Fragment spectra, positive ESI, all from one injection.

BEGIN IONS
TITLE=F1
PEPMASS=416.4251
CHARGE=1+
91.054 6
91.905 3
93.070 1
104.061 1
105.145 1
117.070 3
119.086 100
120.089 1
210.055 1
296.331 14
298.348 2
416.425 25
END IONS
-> Ion formula C29H54N+; adduct and structure open. Likely class: Benzene and substituted derivatives. Retention time: 439 s.
Assigned peaks: 91.054 C7H7+; 119.086 C9H11+; 296.331 C20H42N+ (C9H12 lost); 416.425 C29H54N+ (precursor)

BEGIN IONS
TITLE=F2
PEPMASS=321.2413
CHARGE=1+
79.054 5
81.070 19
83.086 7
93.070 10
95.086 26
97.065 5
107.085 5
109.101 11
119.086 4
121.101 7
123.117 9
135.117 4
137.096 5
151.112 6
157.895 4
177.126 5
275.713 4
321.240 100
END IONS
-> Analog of FA 20:3; mass difference +13.9793, +O -H2. Formula C20H32O3, [M+H]+. The formula is firmer than the structure. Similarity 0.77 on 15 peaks. Retention time: 430 s.
Assigned peaks: 79.054 C6H7+; 81.070 C6H9+; 83.086 C6H11+; 93.070 C7H9+; 95.086 C7H11+; 97.065 C6H9O+; 107.085 C8H11+; 109.101 C8H13+; 119.086 C9H11+; 123.117 C9H15+ (C11H18O3 lost); 135.117 C10H15+ (C10H18O3 lost); 137.096 C9H13O+ (C11H20O2 lost); 151.112 C10H15O+ (C10H18O2 lost); 321.240 C20H33O3+ (precursor)

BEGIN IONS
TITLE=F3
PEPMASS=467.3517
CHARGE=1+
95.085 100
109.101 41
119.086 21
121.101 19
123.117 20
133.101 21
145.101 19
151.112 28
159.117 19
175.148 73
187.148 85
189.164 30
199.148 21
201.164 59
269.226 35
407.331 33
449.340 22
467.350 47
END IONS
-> Ion formula C31H47O3+; adduct and structure open. Retention time: 472 s.
Assigned peaks: 95.085 C7H11+; 109.101 C8H13+; 119.086 C9H11+; 123.117 C9H15+; 145.101 C11H13+; 151.112 C10H15O+; 159.117 C12H15+; 175.148 C13H19+; 187.148 C14H19+; 189.164 C14H21+; 199.148 C15H19+; 201.164 C15H21+; 269.226 C20H29+ (C11H18O3 lost); 407.331 C29H43O+ (C2H4O2 lost); 449.340 C31H45O2+ (H2O lost); 467.350 C31H47O3+ (precursor)

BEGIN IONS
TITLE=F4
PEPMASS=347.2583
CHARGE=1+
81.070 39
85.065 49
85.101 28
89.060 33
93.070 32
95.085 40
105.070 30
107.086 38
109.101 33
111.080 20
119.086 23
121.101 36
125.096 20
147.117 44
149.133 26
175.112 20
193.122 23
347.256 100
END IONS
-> Ion formula C22H35O3+; adduct and structure open. Retention time: 413 s.
Assigned peaks: 81.070 C6H9+; 85.065 C5H9O+; 85.101 C6H13+; 93.070 C7H9+; 95.085 C7H11+; 105.070 C8H9+; 107.086 C8H11+; 109.101 C8H13+; 111.080 C7H11O+; 119.086 C9H11+; 147.117 C11H15+; 149.133 C11H17+ (C11H18O3 lost); 175.112 C12H15O+ (C10H20O2 lost); 193.122 C12H17O2+ (C10H18O lost); 347.256 C22H35O3+ (precursor)

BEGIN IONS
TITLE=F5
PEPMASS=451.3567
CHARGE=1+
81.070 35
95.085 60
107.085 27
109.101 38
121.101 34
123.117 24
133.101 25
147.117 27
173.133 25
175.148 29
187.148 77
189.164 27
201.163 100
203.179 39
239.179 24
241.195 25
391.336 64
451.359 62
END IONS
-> Ion formula C31H47O2+; adduct and structure open. Likely class: Prenol lipids. Retention time: 478 s.
Assigned peaks: 81.070 C6H9+; 95.085 C7H11+; 107.085 C8H11+; 109.101 C8H13+; 123.117 C9H15+; 147.117 C11H15+; 173.133 C13H17+; 175.148 C13H19+; 187.148 C14H19+; 189.164 C14H21+; 201.163 C15H21+; 203.179 C15H23+; 239.179 C18H23+; 241.195 C18H25+; 391.336 C29H43+ (C2H4O2 lost); 451.359 C31H47O2+ (precursor)

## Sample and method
Species named by the depositors: Homo sapiens
MS platform: Q Exactive
Run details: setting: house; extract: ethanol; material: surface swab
Title: Homechem LCMS data
MassIVE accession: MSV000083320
